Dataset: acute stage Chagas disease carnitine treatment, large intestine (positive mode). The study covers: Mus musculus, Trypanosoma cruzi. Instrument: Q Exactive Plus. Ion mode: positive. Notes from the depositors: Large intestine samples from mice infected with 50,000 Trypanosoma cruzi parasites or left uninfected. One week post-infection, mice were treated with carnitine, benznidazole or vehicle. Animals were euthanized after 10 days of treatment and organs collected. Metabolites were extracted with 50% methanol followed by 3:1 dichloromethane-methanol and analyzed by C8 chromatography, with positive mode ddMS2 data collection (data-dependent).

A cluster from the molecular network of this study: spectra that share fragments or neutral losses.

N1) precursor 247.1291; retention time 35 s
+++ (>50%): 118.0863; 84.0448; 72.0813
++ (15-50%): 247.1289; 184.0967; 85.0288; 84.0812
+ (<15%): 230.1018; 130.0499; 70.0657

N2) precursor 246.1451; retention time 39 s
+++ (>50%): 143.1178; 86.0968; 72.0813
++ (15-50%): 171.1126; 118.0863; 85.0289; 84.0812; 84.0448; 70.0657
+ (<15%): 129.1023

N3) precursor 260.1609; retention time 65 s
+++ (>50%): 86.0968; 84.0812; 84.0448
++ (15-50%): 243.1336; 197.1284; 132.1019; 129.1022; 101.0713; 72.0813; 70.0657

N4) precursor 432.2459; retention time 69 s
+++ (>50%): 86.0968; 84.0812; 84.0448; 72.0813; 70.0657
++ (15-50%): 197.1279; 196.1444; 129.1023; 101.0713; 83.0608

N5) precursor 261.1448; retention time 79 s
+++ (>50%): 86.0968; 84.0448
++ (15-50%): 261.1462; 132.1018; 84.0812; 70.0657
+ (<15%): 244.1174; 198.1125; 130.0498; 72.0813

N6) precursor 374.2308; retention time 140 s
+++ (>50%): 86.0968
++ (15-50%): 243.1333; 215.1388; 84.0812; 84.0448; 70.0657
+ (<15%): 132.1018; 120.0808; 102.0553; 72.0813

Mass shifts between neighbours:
N5 - N3: 0.9839 (+O -HN)
N5 - N1: 14.0157 (+CH2)
N6 - N3: 114.0699 (+C6H10O2)
N3 - N2: 14.0159 (+CH2)
N4 - N3: 172.0850 (+C7H12N2O3)

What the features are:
N5: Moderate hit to gamma-Glutamylleucine, CC(C)CC(NC(=O)CCC(N)C(=O)O)C(=O)O; C11H20N2O5 as [M+H]+. The formula is firmer than the structure.
N3: Ion C11H22N3O4+, likely [M+H]+ of C11H21N3O4; structure open.
N1: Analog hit: Gamma-Glutamylalanine | CC(NC(=O)CCC(N)C(=O)O)C(=O)O | [M+H]+ | delta +28.0313 | +C2H4. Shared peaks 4, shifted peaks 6. So [M+H]+ of C10H18N2O5. The link is tentative.
N6: Formula only (level 4): C17H31N3O6, [M+H]+.
N2: Ion C10H20N3O4+, likely [M+H]+ of C10H19N3O4; structure open. Class: Carboxylic acids and derivatives.
N4: Ion C18H34N5O7+, likely [M+H]+ of C18H33N5O7; structure open.
